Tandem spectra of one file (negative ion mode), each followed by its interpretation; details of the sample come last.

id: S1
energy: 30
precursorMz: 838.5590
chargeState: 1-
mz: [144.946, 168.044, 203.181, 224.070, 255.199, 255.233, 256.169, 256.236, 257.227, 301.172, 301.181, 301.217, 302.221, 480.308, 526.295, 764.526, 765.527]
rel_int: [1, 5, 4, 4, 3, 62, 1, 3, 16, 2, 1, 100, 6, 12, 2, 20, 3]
Head-group and chain ions give phosphatidylcholine: PC 16:0_20:5, C44H78NO8P, [M+CH3COO]-. Chain lengths come from the fragments; sn-positions and double-bond positions are open. It comes off at 570 s.
Peak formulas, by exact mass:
- 480.308 C23H47NO7P-
- 301.217 C20H29O2-
- 257.227 C19H29-
- 255.233 C16H31O2-
- 224.070 C7H15NO5P-
- 203.181 C15H23-
- 168.044 C4H11NO4P-

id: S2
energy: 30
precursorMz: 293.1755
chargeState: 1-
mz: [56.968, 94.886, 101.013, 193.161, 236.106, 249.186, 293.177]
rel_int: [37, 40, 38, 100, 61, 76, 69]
The ion is C17H25O4-. It comes off at 569 s.
Peak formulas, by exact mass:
- 293.177 C17H25O4- precursor
- 249.186 C16H25O2- loss of CO2
- 236.106 C13H16O4-•
- 193.161 C13H21O- loss of C4H4O3

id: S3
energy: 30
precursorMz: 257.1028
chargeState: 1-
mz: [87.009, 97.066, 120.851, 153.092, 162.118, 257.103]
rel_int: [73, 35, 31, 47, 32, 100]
The ion is C12H17O6-. It comes off at 567 s.
Peak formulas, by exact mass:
- 257.103 C12H17O6- precursor
- 153.092 C9H13O2- loss of C3H4O4
- 97.066 C6H9O- loss of C6H8O5
- 87.009 C3H3O3- loss of C9H14O3

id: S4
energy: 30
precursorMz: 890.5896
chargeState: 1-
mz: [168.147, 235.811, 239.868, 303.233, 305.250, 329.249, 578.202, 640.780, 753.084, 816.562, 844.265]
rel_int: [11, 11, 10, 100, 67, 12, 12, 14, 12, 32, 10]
Likely formula C48H82NO8P ([M+CH3COO]-, ion C50H85NO10P-). Class: Glycerophospholipids. It comes off at 569 s.
Peak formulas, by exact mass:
- 329.249 C22H33O2-
- 303.233 C20H31O2-

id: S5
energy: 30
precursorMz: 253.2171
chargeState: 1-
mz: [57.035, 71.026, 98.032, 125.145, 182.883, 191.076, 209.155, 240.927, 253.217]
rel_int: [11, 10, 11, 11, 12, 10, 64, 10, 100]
The ion is C16H29O2-. May be an in-source fragment. It comes off at 568 s.
Peak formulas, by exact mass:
- 253.217 C16H29O2- precursor
- 209.155 C13H21O2- loss of C3H8
- 57.035 C3H5O- loss of C13H24O

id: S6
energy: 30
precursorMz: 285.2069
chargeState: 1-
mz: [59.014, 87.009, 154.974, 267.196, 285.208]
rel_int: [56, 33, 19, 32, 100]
The ion is C16H29O4-. It comes off at 569 s.
Peak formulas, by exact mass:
- 285.208 C16H29O4- precursor
- 267.196 C16H27O3- loss of H2O
- 87.009 C3H3O3- loss of C13H26O
- 59.014 C2H3O2-

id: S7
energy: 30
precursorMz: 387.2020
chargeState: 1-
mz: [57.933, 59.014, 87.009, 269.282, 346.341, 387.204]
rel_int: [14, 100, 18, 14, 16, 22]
The ion is C19H31O8-. It comes off at 569 s.
Peak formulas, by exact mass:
- 387.204 C19H31O8- precursor
- 87.009 C3H3O3-
- 59.014 C2H3O2-

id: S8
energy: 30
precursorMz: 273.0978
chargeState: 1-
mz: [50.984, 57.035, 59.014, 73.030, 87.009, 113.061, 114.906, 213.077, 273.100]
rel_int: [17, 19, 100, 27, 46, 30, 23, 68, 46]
The ion is C12H17O7-. It comes off at 567 s.
Peak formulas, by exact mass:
- 273.100 C12H17O7- precursor
- 213.077 C10H13O5- loss of C2H4O2
- 113.061 C6H9O2- loss of C6H8O5
- 87.009 C3H3O3- loss of C9H14O4
- 73.030 C3H5O2-
- 59.014 C2H3O2-
- 57.035 C3H5O-

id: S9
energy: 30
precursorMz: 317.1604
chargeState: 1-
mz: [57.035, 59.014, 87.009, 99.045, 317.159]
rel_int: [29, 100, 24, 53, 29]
The ion is C15H25O7-. It comes off at 570 s.
Peak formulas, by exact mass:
- 317.159 C15H25O7- precursor
- 99.045 C5H7O2-
- 87.009 C3H3O3-
- 59.014 C2H3O2-
- 57.035 C3H5O-

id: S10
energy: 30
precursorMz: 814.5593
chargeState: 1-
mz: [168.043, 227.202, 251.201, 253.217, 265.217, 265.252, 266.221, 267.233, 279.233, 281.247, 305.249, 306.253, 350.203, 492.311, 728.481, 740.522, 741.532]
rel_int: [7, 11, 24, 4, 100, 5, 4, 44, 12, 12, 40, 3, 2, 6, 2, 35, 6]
PC 17:1_17:2, C42H78NO8P, [M+CH3COO]-; phosphatidylcholine by its class-specific fragments. Double-bond positions are not determined. It comes off at 570 s.
Peak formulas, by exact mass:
- 740.522 C41H75NO8P- loss of C3H6O2
- 492.311 C24H47NO7P-
- 305.249 C20H33O2-
- 279.233 C18H31O2-
- 267.233 C17H31O2-
- 265.217 C17H29O2-
- 253.217 C16H29O2-
- 251.201 C16H27O2-
- 227.202 C14H27O2-
- 168.043 C4H11NO4P-

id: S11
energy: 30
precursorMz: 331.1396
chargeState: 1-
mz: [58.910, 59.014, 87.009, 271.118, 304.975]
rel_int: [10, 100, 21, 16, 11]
The ion is C15H23O8-. It comes off at 569 s.
Peak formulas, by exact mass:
- 271.118 C13H19O6- loss of C2H4O2
- 87.009 C3H3O3-
- 59.014 C2H3O2-

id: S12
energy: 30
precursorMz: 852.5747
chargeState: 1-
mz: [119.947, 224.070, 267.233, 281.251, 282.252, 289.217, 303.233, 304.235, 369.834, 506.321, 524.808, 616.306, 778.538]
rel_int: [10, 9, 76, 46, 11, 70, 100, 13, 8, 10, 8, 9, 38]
PC 17:1_20:4, C45H80NO8P, [M+CH3COO]-; phosphatidylcholine by its class-specific fragments. Double-bond positions are not determined. It comes off at 567 s.
Peak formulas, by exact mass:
- 778.538 C44H77NO8P- loss of C3H6O2
- 303.233 C20H31O2-
- 289.217 C19H29O2-
- 267.233 C17H31O2-
- 224.070 C7H15NO5P-

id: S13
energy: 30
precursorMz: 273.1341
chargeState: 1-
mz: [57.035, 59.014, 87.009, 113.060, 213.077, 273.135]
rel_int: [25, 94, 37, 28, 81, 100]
The ion is C13H21O6-. It comes off at 569 s.
Peak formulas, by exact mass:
- 273.135 C13H21O6- precursor
- 213.077 C10H13O5- loss of C3H8O
- 113.060 C6H9O2- loss of C7H12O4
- 87.009 C3H3O3- loss of C10H18O3
- 59.014 C2H3O2-
- 57.035 C3H5O-

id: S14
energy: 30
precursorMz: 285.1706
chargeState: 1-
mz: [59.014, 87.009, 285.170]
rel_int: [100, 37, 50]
The ion is C15H25O5-. It comes off at 567 s.
Peak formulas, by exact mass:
- 285.170 C15H25O5- precursor
- 87.009 C3H3O3- loss of C12H22O2
- 59.014 C2H3O2-

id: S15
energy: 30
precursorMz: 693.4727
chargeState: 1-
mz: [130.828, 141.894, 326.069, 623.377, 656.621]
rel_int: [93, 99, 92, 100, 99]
Unassigned. It comes off at 567 s.

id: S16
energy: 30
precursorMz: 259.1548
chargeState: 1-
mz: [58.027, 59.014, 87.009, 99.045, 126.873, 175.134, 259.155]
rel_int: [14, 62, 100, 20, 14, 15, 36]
The ion is C13H23O5-. It comes off at 569 s.
Peak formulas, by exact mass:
- 259.155 C13H23O5- precursor
- 175.134 C9H19O3- loss of C4H4O2
- 99.045 C5H7O2- loss of C8H16O3
- 87.009 C3H3O3- loss of C10H20O2
- 59.014 C2H3O2-

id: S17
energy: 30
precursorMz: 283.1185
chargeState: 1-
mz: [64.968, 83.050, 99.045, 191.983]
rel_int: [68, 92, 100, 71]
The ion is C14H19O6-. It comes off at 569 s.
Peak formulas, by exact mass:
- 99.045 C5H7O2- loss of C9H12O4
- 83.050 C5H7O-

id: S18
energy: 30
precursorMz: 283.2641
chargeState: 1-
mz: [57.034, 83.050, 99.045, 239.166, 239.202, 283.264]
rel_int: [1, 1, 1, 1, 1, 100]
The ion is C18H35O2-. May be an in-source fragment. It comes off at 570 s.
Peak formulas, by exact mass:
- 283.264 C18H35O2- precursor
- 239.202 C15H27O2- loss of C3H8
- 99.045 C5H7O2- loss of C13H28
- 83.050 C5H7O-
- 57.034 C3H5O-

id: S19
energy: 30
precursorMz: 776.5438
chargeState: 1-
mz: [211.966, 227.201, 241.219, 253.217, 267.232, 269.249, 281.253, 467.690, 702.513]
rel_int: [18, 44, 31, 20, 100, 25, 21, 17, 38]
Likely formula C39H76NO8P ([M+CH3COO]-, ion C41H79NO10P-). It comes off at 570 s.
Peak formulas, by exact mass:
- 269.249 C17H33O2-
- 267.232 C17H31O2-
- 253.217 C16H29O2-
- 227.201 C14H27O2-

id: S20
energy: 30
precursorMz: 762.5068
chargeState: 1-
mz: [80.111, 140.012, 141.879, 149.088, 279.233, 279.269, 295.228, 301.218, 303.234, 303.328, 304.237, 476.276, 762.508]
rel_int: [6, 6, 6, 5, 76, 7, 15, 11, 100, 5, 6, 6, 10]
Level 3: PE 18:2_20:4 | C43H74NO8P | [M-H]-. Chain lengths come from the fragments; sn-positions and double-bond positions are open. It comes off at 567 s.
Peak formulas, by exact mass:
- 762.508 C43H73NO8P- precursor
- 303.234 C20H31O2-
- 301.218 C20H29O2-
- 295.228 C18H31O3-
- 279.269 C19H35O-
- 279.233 C18H31O2-
- 140.012 C2H7NO4P-

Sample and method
Instrument: Thermo Orbitrap ID-X Tribrid
Study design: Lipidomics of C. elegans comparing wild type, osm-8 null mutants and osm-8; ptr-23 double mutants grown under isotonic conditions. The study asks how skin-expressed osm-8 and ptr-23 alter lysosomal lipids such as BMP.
Run type: pooled QC
Method: negative mode lipidomics, C18
This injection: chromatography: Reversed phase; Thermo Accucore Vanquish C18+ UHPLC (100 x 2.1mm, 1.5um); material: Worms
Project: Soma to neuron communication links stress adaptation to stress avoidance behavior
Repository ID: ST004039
